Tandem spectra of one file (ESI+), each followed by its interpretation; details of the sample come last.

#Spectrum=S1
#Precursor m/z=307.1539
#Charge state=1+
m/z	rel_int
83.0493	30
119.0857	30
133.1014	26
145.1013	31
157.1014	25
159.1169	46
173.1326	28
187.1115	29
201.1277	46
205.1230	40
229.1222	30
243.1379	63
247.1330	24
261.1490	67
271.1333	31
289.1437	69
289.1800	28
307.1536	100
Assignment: Ion C17H23O5+, likely [M+H]+ of C17H22O5; structure open. (p = 0.78). Observed at 419 s.
Peak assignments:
  83.0493 C5H7O+
  119.0857 C9H11+
  133.1014 C10H13+
  145.1013 C11H13+
  157.1014 C12H13+
  159.1169 C12H15+
  173.1326 C13H17+
  187.1115 C13H15O+
  201.1277 C14H17O+
  205.1230 C13H17O2+
  229.1222 C15H17O2+ (C2H6O3 lost)
  243.1379 C16H19O2+ (CH2O2 + H2O lost)
  247.1330 C15H19O3+ (C2H4O2 lost)
  261.1490 C16H21O3+ (CH2O2 lost)
  271.1333 C17H19O3+ (2 H2O lost)
  289.1437 C17H21O4+ (H2O lost)
  307.1536 precursor

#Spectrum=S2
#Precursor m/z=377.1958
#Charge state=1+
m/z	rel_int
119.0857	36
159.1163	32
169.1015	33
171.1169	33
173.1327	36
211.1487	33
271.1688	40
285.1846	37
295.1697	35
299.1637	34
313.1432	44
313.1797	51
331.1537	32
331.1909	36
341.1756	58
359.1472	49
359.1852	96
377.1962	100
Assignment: Ion C21H29O6+, likely [M+H]+ of C21H28O6; structure open. (p = 0.86). Observed at 423 s.
Peak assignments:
  119.0857 C9H11+
  159.1163 C12H15+
  169.1015 C13H13+
  171.1169 C13H15+
  173.1327 C13H17+
  211.1487 C16H19+
  271.1688 C18H23O2+
  285.1846 C19H25O2+ (C2H4O4 lost)
  295.1697 C20H23O2+ (CH6O4 lost)
  299.1637 C19H23O3+ (C2H6O3 lost)
  313.1432 C19H21O4+ (C2H8O2 lost)
  313.1797 C20H25O3+ (CH2O2 + H2O lost)
  331.1537 C19H23O5+ (C2H6O lost)
  331.1909 C20H27O4+ (CH2O2 lost)
  341.1756 C21H25O4+ (2 H2O lost)
  359.1852 C21H27O5+ (H2O lost)
  377.1962 precursor

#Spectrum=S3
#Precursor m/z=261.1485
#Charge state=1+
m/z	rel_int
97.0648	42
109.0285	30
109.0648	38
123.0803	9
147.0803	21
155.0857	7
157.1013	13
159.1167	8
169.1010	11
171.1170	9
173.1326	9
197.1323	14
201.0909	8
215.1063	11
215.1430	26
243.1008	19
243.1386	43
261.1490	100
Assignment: The ion is C16H21O3+. (p = 1.00). Observed at 427 s.
Peak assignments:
  97.0648 C6H9O+
  109.0285 C6H5O2+
  109.0648 C7H9O+
  123.0803 C8H11O+
  147.0803 C10H11O+
  155.0857 C12H11+
  157.1013 C12H13+
  159.1167 C12H15+
  169.1010 C13H13+ (C3H8O3 lost)
  171.1170 C13H15+ (C3H6O3 lost)
  173.1326 C13H17+ (C3H4O3 lost)
  197.1323 C15H17+ (CH2O2 + H2O lost)
  201.0909 C13H13O2+ (C3H8O lost)
  215.1063 C14H15O2+ (C2H6O lost)
  215.1430 C15H19O+ (CH2O2 lost)
  243.1386 C16H19O2+ (H2O lost)
  261.1490 precursor

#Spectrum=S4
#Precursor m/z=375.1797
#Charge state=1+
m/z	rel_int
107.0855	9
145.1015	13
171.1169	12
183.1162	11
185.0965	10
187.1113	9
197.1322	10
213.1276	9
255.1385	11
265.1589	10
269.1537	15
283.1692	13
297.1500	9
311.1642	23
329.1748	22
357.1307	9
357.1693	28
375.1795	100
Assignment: Ion C21H27O6+, likely [M+H]+ of C21H26O6; structure open. (p = 0.71). Observed at 428 s.
Peak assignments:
  107.0855 C8H11+
  145.1015 C11H13+
  171.1169 C13H15+
  183.1162 C14H15+
  185.0965 C13H13O+
  187.1113 C13H15O+
  197.1322 C15H17+
  213.1276 C15H17O+
  255.1385 C17H19O2+
  265.1589 C19H21O+
  269.1537 C18H21O2+
  283.1692 C19H23O2+ (C2H4O4 lost)
  311.1642 C20H23O3+ (CH2O2 + H2O lost)
  329.1748 C20H25O4+ (CH2O2 lost)
  357.1693 C21H25O5+ (H2O lost)
  375.1795 precursor

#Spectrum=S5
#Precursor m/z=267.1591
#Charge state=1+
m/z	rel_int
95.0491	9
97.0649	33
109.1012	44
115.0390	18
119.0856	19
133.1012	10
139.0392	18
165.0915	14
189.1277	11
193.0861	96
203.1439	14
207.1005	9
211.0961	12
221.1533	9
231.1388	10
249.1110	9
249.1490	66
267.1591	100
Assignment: The ion is C15H23O4+. (p = 1.00). Observed at 429 s.
Peak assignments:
  95.0491 C6H7O+
  97.0649 C6H9O+
  109.1012 C8H13+
  115.0390 C5H7O3+
  119.0856 C9H11+
  133.1012 C10H13+
  139.0392 C7H7O3+
  165.0915 C10H13O2+
  189.1277 C13H17O+ (C2H6O3 lost)
  193.0861 C11H13O3+ (C4H10O lost)
  203.1439 C14H19O+ (CH2O2 + H2O lost)
  211.0961 C11H15O4+ (C4H8 lost)
  221.1533 C14H21O2+ (CH2O2 lost)
  231.1388 C15H19O2+ (2 H2O lost)
  249.1490 C15H21O3+ (H2O lost)
  267.1591 precursor

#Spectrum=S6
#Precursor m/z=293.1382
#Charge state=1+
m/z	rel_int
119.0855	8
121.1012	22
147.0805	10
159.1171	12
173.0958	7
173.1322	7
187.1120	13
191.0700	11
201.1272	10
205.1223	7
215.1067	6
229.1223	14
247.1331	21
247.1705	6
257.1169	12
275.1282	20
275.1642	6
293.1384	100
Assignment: The ion is C16H21O5+. (p = 1.00). Observed at 429 s.
Possible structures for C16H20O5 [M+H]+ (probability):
  CC1C2(C)C(=O)OCC2(C)C23CC4OC4(C)C12CC(=O)O3: 0.18
  none of these: 0.82
Peak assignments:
  119.0855 C9H11+
  121.1012 C9H13+
  147.0805 C10H11O+
  159.1171 C12H15+
  173.0958 C12H13O+
  173.1322 C13H17+
  187.1120 C13H15O+
  191.0700 C11H11O3+
  201.1272 C14H17O+ (C2H4O4 lost)
  205.1223 C13H17O2+ (C3H4O3 lost)
  215.1067 C14H15O2+ (C2H6O3 lost)
  229.1223 C15H17O2+ (CH2O2 + H2O lost)
  247.1331 C15H19O3+ (CH2O2 lost)
  257.1169 C16H17O3+ (2 H2O lost)
  275.1282 C16H19O4+ (H2O lost)
  293.1384 precursor

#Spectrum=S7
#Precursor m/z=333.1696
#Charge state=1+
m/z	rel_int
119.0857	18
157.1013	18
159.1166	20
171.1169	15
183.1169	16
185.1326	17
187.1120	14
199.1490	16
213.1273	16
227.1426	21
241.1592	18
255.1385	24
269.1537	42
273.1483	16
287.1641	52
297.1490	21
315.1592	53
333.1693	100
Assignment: The ion is C19H25O5+. (p = 1.00). Observed at 429 s.
Peak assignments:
  119.0857 C9H11+
  157.1013 C12H13+
  159.1166 C12H15+
  171.1169 C13H15+
  183.1169 C14H15+
  185.1326 C14H17+
  187.1120 C13H15O+
  199.1490 C15H19+
  213.1273 C15H17O+
  227.1426 C16H19O+
  241.1592 C17H21O+ (C2H4O4 lost)
  255.1385 C17H19O2+ (C2H6O3 lost)
  269.1537 C18H21O2+ (CH2O2 + H2O lost)
  273.1483 C17H21O3+ (C2H4O2 lost)
  287.1641 C18H23O3+ (CH2O2 lost)
  297.1490 C19H21O3+ (2 H2O lost)
  315.1592 C19H23O4+ (H2O lost)
  333.1693 precursor

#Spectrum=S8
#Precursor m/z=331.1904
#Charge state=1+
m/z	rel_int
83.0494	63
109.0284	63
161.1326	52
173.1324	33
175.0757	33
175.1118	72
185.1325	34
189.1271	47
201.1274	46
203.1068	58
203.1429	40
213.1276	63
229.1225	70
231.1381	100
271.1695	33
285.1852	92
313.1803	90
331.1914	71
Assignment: The ion is C20H27O4+. (p = 0.99). Observed at 430 s.
Peak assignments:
  83.0494 C5H7O+
  109.0284 C6H5O2+
  161.1326 C12H17+
  173.1324 C13H17+
  175.0757 C11H11O2+
  175.1118 C12H15O+
  185.1325 C14H17+
  189.1271 C13H17O+
  201.1274 C14H17O+
  203.1068 C13H15O2+
  203.1429 C14H19O+
  213.1276 C15H17O+
  229.1225 C15H17O2+
  231.1381 C15H19O2+
  271.1695 C18H23O2+ (C2H4O2 lost)
  285.1852 C19H25O2+ (CH2O2 lost)
  313.1803 C20H25O3+ (H2O lost)
  331.1914 precursor

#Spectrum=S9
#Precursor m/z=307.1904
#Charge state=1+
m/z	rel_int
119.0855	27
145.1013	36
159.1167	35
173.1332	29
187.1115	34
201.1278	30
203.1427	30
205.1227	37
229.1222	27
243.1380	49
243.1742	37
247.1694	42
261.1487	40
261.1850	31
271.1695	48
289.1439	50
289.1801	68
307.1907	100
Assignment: The ion is C18H27O4+. (p = 1.00). Observed at 432 s.
Peak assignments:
  119.0855 C9H11+
  145.1013 C11H13+
  159.1167 C12H15+
  173.1332 C13H17+
  187.1115 C13H15O+
  201.1278 C14H17O+
  203.1427 C14H19O+
  205.1227 C13H17O2+
  229.1222 C15H17O2+ (C3H10O2 lost)
  243.1380 C16H19O2+ (C2H8O2 lost)
  243.1742 C17H23O+ (CH2O2 + H2O lost)
  247.1694 C16H23O2+ (C2H4O2 lost)
  261.1487 C16H21O3+ (C2H6O lost)
  261.1850 C17H25O2+ (CH2O2 lost)
  271.1695 C18H23O2+ (2 H2O lost)
  289.1801 C18H25O3+ (H2O lost)
  307.1907 precursor

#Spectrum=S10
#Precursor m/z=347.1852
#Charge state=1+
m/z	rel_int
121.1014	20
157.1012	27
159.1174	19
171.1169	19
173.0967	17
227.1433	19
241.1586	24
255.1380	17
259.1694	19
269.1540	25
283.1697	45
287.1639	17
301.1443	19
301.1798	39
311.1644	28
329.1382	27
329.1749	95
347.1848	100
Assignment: The ion is C20H27O5+. (p = 1.00). Observed at 436 s.
Peak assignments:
  121.1014 C9H13+
  157.1012 C12H13+
  159.1174 C12H15+
  171.1169 C13H15+
  173.0967 C12H13O+
  227.1433 C16H19O+
  241.1586 C17H21O+
  255.1380 C17H19O2+ (C3H8O3 lost)
  259.1694 C17H23O2+ (C3H4O3 lost)
  269.1540 C18H21O2+ (C2H6O3 lost)
  283.1697 C19H23O2+ (CH2O2 + H2O lost)
  287.1639 C18H23O3+ (C2H4O2 lost)
  301.1443 C18H21O4+ (C2H6O lost)
  301.1798 C19H25O3+ (CH2O2 lost)
  311.1644 C20H23O3+ (2 H2O lost)
  329.1749 C20H25O4+ (H2O lost)
  347.1848 precursor

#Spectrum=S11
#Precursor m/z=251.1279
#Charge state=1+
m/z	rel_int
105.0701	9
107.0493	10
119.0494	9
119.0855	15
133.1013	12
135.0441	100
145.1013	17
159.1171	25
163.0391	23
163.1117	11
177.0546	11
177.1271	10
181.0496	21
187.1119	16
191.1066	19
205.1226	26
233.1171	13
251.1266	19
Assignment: Ion C14H19O4+, likely [M+H]+ of C14H18O4; structure open. (p = 0.71). Observed at 442 s.
Possible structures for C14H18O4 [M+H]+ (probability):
  CCCCC=CC=CC1OC(=O)C2OC(=O)CC12: 0.08
  orobanchol ABC-rings, CC1(C)CCCC2=C1C1OC(=O)C(=CO)C1C2O: 0.04
  none of these: 0.88
Peak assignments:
  105.0701 C8H9+
  107.0493 C7H7O+
  119.0494 C8H7O+
  119.0855 C9H11+
  133.1013 C10H13+
  135.0441 C8H7O2+
  145.1013 C11H13+
  159.1171 C12H15+ (C2H4O4 lost)
  163.0391 C9H7O3+ (C5H12O lost)
  163.1117 C11H15O+ (C3H4O3 lost)
  177.0546 C10H9O3+ (C4H10O lost)
  177.1271 C12H17O+ (C2H2O3 lost)
  181.0496 C9H9O4+ (C5H10 lost)
  187.1119 C13H15O+ (CH2O2 + H2O lost)
  191.1066 C12H15O2+ (C2H4O2 lost)
  205.1226 C13H17O2+ (CH2O2 lost)
  233.1171 C14H17O3+ (H2O lost)
  251.1266 precursor

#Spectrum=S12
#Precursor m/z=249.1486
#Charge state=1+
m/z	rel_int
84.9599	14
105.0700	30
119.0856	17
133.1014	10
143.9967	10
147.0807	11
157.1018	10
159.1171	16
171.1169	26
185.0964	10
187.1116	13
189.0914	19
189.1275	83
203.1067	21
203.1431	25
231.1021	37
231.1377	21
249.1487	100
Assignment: The ion is C15H21O3+. (p = 1.00). Observed at 442 s.
Peak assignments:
  105.0700 C8H9+
  119.0856 C9H11+
  133.1014 C10H13+
  147.0807 C10H11O+
  157.1018 C12H13+ (C3H8O3 lost)
  159.1171 C12H15+ (C3H6O3 lost)
  171.1169 C13H15+ (C2H6O3 lost)
  185.0964 C13H13O+ (C2H8O2 lost)
  187.1116 C13H15O+ (C2H6O2 lost)
  189.0914 C12H13O2+ (C3H8O lost)
  189.1275 C13H17O+ (C2H4O2 lost)
  203.1067 C13H15O2+ (C2H6O lost)
  203.1431 C14H19O+ (CH2O2 lost)
  231.1377 C15H19O2+ (H2O lost)
  249.1487 precursor

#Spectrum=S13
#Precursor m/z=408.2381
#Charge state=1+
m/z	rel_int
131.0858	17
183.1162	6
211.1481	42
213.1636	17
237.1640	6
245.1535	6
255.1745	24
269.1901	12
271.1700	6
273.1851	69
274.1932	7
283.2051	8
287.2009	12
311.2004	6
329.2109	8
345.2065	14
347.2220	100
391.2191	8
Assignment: The ion is C22H34NO6+. (p = 0.97). Observed at 443 s.
Peak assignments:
  131.0858 C10H11+
  183.1162 C14H15+
  211.1481 C16H19+
  213.1636 C16H21+
  245.1535 C16H21O2+
  255.1745 C18H23O+
  269.1901 C19H25O+
  271.1700 C18H23O2+
  273.1851 C18H25O2+
  283.2051 C20H27O+
  287.2009 C19H27O2+
  311.2004 C21H27O2+ (CH7NO4 lost)
  329.2109 C21H29O3+ (CH5NO3 lost)
  345.2065 C21H29O4+ (CH5NO2 lost)
  347.2220 C21H31O4+ (CH3NO2 lost)

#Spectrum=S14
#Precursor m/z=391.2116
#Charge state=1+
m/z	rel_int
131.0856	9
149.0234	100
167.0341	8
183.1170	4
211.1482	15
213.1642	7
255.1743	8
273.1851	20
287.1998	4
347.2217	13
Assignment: The ion is C22H31O6+. (p = 1.00). Observed at 444 s.
Peak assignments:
  131.0856 C10H11+
  149.0234 C8H5O3+
  167.0341 C8H7O4+
  183.1170 C14H15+
  211.1482 C16H19+
  213.1642 C16H21+
  255.1743 C18H23O+
  273.1851 C18H25O2+
  287.1998 C19H27O2+
  347.2217 C21H31O4+ (CO2 lost)

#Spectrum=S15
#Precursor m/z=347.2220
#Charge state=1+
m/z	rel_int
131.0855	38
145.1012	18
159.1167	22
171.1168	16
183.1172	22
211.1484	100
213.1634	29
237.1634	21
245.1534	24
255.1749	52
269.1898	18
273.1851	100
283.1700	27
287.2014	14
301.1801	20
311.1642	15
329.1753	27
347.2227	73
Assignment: The ion is C21H31O4+. (p = 1.00). Observed at 445 s.
Peak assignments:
  131.0855 C10H11+
  145.1012 C11H13+
  159.1167 C12H15+
  171.1168 C13H15+
  183.1172 C14H15+
  211.1484 C16H19+
  213.1634 C16H21+
  237.1634 C18H21+
  245.1534 C16H21O2+
  255.1749 C18H23O+ (C3H8O3 lost)
  269.1898 C19H25O+ (C2H6O3 lost)
  273.1851 C18H25O2+ (C3H6O2 lost)
  283.1700 C19H23O2+ (C2H8O2 lost)
  287.2014 C19H27O2+ (C2H4O2 lost)
  301.1801 C19H25O3+ (C2H6O lost)
  347.2227 precursor

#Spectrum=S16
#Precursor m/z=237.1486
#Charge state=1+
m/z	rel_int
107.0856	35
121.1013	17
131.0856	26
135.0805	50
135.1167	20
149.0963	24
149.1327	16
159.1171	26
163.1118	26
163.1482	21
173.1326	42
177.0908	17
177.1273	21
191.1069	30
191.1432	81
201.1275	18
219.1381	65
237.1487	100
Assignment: Level 3: related to the [M+H]+ ion of Terrecyclic Acid, C=C1C(=O)CC2C3CCC(C(=O)O)C12CC3(C)C, with -C (-12.0000 Da). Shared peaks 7, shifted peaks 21. Ion C14H21O3+, neutral C14H20O3. The formula is firmer than the structure. Observed at 449 s.
Peak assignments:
  107.0856 C8H11+
  121.1013 C9H13+
  131.0856 C10H11+
  135.0805 C9H11O+
  135.1167 C10H15+
  149.0963 C10H13O+ (C4H8O2 lost)
  149.1327 C11H17+ (C3H4O3 lost)
  159.1171 C12H15+ (C2H6O3 lost)
  163.1118 C11H15O+ (C3H6O2 lost)
  163.1482 C12H19+ (C2H2O3 lost)
  173.1326 C13H17+ (CH2O2 + H2O lost)
  177.0908 C11H13O2+ (C3H8O lost)
  177.1273 C12H17O+ (C2H4O2 lost)
  191.1432 C13H19O+ (CH2O2 lost)
  201.1275 C14H17O+ (2 H2O lost)
  219.1381 C14H19O2+ (H2O lost)
  237.1487 precursor

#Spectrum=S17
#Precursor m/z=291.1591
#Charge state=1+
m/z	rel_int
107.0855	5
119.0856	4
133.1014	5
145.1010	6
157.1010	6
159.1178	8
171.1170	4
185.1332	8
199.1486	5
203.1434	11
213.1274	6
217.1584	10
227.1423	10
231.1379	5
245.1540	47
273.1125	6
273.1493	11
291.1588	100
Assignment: The ion is C17H23O4+. (p = 0.99). Observed at 454 s.
Peak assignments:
  107.0855 C8H11+
  119.0856 C9H11+
  133.1014 C10H13+
  145.1010 C11H13+
  157.1010 C12H13+
  159.1178 C12H15+
  171.1170 C13H15+
  185.1332 C14H17+
  199.1486 C15H19+ (C2H4O4 lost)
  203.1434 C14H19O+ (C3H4O3 lost)
  213.1274 C15H17O+ (C2H6O3 lost)
  217.1584 C15H21O+ (C2H2O3 lost)
  227.1423 C16H19O+ (CH2O2 + H2O lost)
  231.1379 C15H19O2+ (C2H4O2 lost)
  245.1540 C16H21O2+ (CH2O2 lost)
  273.1493 C17H21O3+ (H2O lost)
  291.1588 precursor

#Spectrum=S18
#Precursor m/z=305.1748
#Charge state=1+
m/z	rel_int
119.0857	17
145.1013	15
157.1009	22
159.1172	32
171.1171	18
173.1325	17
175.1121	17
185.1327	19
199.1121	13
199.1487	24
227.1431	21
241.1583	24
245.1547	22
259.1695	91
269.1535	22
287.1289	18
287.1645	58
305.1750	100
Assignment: The ion is C18H25O4+. (p = 1.00). Observed at 456 s.
Peak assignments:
  119.0857 C9H11+
  145.1013 C11H13+
  157.1009 C12H13+
  159.1172 C12H15+
  171.1171 C13H15+
  173.1325 C13H17+
  175.1121 C12H15O+
  185.1327 C14H17+
  199.1121 C14H15O+
  199.1487 C15H19+
  227.1431 C16H19O+ (C2H6O3 lost)
  241.1583 C17H21O+ (CH2O2 + H2O lost)
  245.1547 C16H21O2+ (C2H4O2 lost)
  259.1695 C17H23O2+ (CH2O2 lost)
  269.1535 C18H21O2+ (2 H2O lost)
  287.1645 C18H23O3+ (H2O lost)
  305.1750 precursor

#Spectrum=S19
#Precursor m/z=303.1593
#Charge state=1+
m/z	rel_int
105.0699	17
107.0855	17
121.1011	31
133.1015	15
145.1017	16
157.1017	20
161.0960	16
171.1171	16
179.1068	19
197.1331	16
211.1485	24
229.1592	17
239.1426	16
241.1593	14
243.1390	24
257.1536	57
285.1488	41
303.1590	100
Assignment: The ion is C18H23O4+. (p = 1.00). Observed at 458 s.
Peak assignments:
  105.0699 C8H9+
  107.0855 C8H11+
  121.1011 C9H13+
  133.1015 C10H13+
  145.1017 C11H13+
  157.1017 C12H13+
  161.0960 C11H13O+
  171.1171 C13H15+
  179.1068 C11H15O2+
  197.1331 C15H17+
  211.1485 C16H19+ (C2H4O4 lost)
  229.1592 C16H21O+ (C2H2O3 lost)
  239.1426 C17H19O+ (CH2O2 + H2O lost)
  241.1593 C17H21O+ (CH2O3 lost)
  243.1390 C16H19O2+ (C2H4O2 lost)
  257.1536 C17H21O2+ (CH2O2 lost)
  285.1488 C18H21O3+ (H2O lost)
  303.1590 precursor

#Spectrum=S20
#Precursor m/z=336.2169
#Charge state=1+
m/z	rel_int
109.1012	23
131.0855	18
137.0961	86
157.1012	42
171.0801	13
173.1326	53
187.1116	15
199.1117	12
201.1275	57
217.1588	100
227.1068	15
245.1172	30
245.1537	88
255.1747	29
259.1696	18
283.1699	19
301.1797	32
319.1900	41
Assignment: Ion C19H30NO4+, likely [M+NH4]+ of C19H26O4; structure open. (p = 0.99). Observed at 471 s.
Peak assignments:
  109.1012 C8H13+
  131.0855 C10H11+
  137.0961 C9H13O+
  157.1012 C12H13+
  171.0801 C12H11O+
  173.1326 C13H17+
  187.1116 C13H15O+
  201.1275 C14H17O+
  217.1588 C15H21O+
  245.1537 C16H21O2+ (C3H9NO2 lost)
  255.1747 C18H23O+ (CH7NO3 lost)
  259.1696 C17H23O2+ (C2H7NO2 lost)
  283.1699 C19H23O2+ (2 H2O + NH3 lost)
  301.1797 C19H25O3+ (H2O + NH3 lost)
  319.1900 C19H27O4+ (NH3 lost)

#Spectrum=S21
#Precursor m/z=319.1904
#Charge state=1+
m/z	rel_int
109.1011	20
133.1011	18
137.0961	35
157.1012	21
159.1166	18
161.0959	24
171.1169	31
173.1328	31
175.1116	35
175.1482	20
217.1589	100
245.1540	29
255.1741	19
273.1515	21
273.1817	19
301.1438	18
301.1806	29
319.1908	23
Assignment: The ion is C19H27O4+. (p = 1.00). Observed at 471 s.
Peak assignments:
  109.1011 C8H13+
  133.1011 C10H13+
  137.0961 C9H13O+
  157.1012 C12H13+
  159.1166 C12H15+
  161.0959 C11H13O+
  171.1169 C13H15+
  173.1328 C13H17+
  175.1116 C12H15O+
  175.1482 C13H19+
  217.1589 C15H21O+
  245.1540 C16H21O2+ (C3H6O2 lost)
  255.1741 C18H23O+ (CH2O2 + H2O lost)
  301.1806 C19H25O3+ (H2O lost)
  319.1908 precursor

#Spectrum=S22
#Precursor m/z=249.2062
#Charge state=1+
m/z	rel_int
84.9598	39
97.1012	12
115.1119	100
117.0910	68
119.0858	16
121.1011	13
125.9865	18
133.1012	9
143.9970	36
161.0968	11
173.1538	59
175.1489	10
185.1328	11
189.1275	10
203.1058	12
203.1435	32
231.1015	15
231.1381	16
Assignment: Ion C13H29O4+, likely [M+H]+ of C13H28O4; structure open. Class: Organooxygen compounds. (p = 0.95). Observed at 484 s.
Peak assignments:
  97.1012 C7H13+
  115.1119 C7H15O+
  117.0910 C6H13O2+
  119.0858 C9H11+
  121.1011 C9H13+
  133.1012 C10H13+
  173.1538 C10H21O2+ (C3H8O2 lost)

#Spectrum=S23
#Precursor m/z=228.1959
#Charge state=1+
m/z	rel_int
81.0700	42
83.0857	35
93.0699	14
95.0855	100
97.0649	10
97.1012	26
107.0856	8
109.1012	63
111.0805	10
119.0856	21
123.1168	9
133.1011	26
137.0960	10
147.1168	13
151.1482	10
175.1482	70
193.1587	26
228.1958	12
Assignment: The ion is C13H26NO2+. Class: Fatty Acyls. (p = 1.00). Observed at 497 s.
Peak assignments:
  81.0700 C6H9+
  83.0857 C6H11+
  93.0699 C7H9+
  95.0855 C7H11+
  97.0649 C6H9O+
  97.1012 C7H13+
  107.0856 C8H11+
  109.1012 C8H13+
  111.0805 C7H11O+
  119.0856 C9H11+
  123.1168 C9H15+
  133.1011 C10H13+ (C3H13NO2 lost)
  147.1168 C11H15+ (C2H11NO2 lost)
  151.1482 C11H19+ (C2H7NO2 lost)
  175.1482 C13H19+ (2 H2O + NH3 lost)
  193.1587 C13H21O+ (H2O + NH3 lost)
  228.1958 precursor

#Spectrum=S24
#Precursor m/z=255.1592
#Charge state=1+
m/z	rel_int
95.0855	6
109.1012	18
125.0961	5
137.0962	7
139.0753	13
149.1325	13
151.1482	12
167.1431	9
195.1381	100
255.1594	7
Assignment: The ion is C14H23O4+. (p = 0.99). Observed at 506 s.
Peak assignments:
  95.0855 C7H11+
  109.1012 C8H13+
  125.0961 C8H13O+
  137.0962 C9H13O+
  139.0753 C8H11O2+
  149.1325 C11H17+
  151.1482 C11H19+
  167.1431 C11H19O+ (C3H4O3 lost)
  195.1381 C12H19O2+ (C2H4O2 lost)
  255.1594 precursor

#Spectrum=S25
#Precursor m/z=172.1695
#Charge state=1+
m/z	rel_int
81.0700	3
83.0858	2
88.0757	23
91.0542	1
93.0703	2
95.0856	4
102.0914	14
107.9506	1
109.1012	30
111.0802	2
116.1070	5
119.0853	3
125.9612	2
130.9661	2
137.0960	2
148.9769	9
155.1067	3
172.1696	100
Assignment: Ion C10H22NO+, likely [M+H]+ of C10H21NO; structure open. (p = 0.91). Observed at 545 s.
Possible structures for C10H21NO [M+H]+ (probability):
  Decanamide, CCCCCCCCCC(N)=O: 0.18
  none of these: 0.82
Peak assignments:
  81.0700 C6H9+ (C4H13NO lost)
  83.0858 C6H11+ (C4H11NO lost)
  88.0757 C4H10NO+ (C6H12 lost)
  93.0703 C7H9+ (C3H13NO lost)
  95.0856 C7H11+ (C3H11NO lost)
  102.0914 C5H12NO+ (C5H10 lost)
  109.1012 C8H13+ (C2H9NO lost)
  116.1070 C6H14NO+ (C4H8 lost)
  172.1696 precursor

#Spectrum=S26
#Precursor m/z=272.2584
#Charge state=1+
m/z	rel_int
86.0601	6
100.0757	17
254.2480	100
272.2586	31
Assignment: Ion C16H34NO2+, likely [M+H]+ of C16H33NO2; structure open. (p = 0.81). Observed at 546 s.
Possible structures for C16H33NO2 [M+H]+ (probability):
  CCCCCCCCCCCCN1CCOC(O)C1 (in silico): 0.11
  none of these: 0.89
Peak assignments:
  86.0601 C4H8NO+
  100.0757 C5H10NO+
  254.2480 C16H32NO+ (H2O lost)
  272.2586 precursor

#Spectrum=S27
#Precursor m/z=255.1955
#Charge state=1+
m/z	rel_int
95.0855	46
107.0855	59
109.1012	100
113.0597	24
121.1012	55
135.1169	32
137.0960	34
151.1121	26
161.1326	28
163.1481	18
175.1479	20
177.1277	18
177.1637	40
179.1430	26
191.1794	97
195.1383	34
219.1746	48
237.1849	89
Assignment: The ion is C15H27O3+. (p = 1.00). Observed at 557 s.
Peak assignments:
  95.0855 C7H11+
  107.0855 C8H11+
  109.1012 C8H13+
  113.0597 C6H9O2+
  121.1012 C9H13+
  135.1169 C10H15+
  137.0960 C9H13O+
  151.1121 C10H15O+
  161.1326 C12H17+ (C3H10O3 lost)
  163.1481 C12H19+ (C3H8O3 lost)
  175.1479 C13H19+ (C2H8O3 lost)
  177.1277 C12H17O+ (C3H10O2 lost)
  177.1637 C13H21+ (C2H6O3 lost)
  179.1430 C12H19O+ (C3H8O2 lost)
  191.1794 C14H23+ (CH2O2 + H2O lost)
  195.1383 C12H19O2+ (C3H8O lost)
  219.1746 C15H23O+ (2 H2O lost)
  237.1849 C15H25O2+ (H2O lost)

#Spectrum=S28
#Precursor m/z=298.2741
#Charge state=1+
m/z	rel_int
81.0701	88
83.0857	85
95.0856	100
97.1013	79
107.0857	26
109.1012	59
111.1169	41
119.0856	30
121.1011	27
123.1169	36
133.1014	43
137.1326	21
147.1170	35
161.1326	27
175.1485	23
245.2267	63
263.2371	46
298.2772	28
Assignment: The ion is C18H36NO2+. Class: Fatty Acyls. (p = 1.00). Observed at 563 s.
Peak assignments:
  81.0701 C6H9+
  83.0857 C6H11+
  95.0856 C7H11+
  97.1013 C7H13+
  107.0857 C8H11+
  109.1012 C8H13+
  111.1169 C8H15+
  119.0856 C9H11+
  121.1011 C9H13+
  123.1169 C9H15+
  133.1014 C10H13+
  137.1326 C10H17+
  147.1170 C11H15+
  161.1326 C12H17+
  245.2267 C18H29+ (2 H2O + NH3 lost)
  263.2371 C18H31O+ (H2O + NH3 lost)
  298.2772 precursor

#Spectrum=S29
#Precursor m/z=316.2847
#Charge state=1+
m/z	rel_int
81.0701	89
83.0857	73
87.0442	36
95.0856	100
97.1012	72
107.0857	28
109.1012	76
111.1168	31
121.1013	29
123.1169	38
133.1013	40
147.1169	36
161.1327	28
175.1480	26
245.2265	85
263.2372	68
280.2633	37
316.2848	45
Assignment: The ion is C18H38NO3+. (p = 1.00). Observed at 564 s.
Peak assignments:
  81.0701 C6H9+
  83.0857 C6H11+
  87.0442 C4H7O2+
  95.0856 C7H11+
  97.1012 C7H13+
  107.0857 C8H11+
  109.1012 C8H13+
  111.1168 C8H15+
  121.1013 C9H13+
  123.1169 C9H15+
  133.1013 C10H13+
  147.1169 C11H15+
  161.1327 C12H17+
  245.2265 C18H29+ (H9NO3 lost)
  263.2372 C18H31O+ (2 H2O + NH3 lost)
  280.2633 C18H34NO+ (2 H2O lost)
  316.2848 precursor

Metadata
Source given for the study: environmental samples
Acquired on: Q Exactive
Study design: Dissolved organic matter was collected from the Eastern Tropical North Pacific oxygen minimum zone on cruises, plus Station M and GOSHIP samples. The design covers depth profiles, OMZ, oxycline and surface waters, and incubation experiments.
Sample: method: C18 reverse phase, Q Exactive, positive ESI; setting: oxycline; material: dissolved organic matter from seawater (PPL extract); extract: solid phase extraction (PPL), methanol
Study: Lab ETNP 2017 and 2018
Tags: DOM, marine metabolomes
Accession: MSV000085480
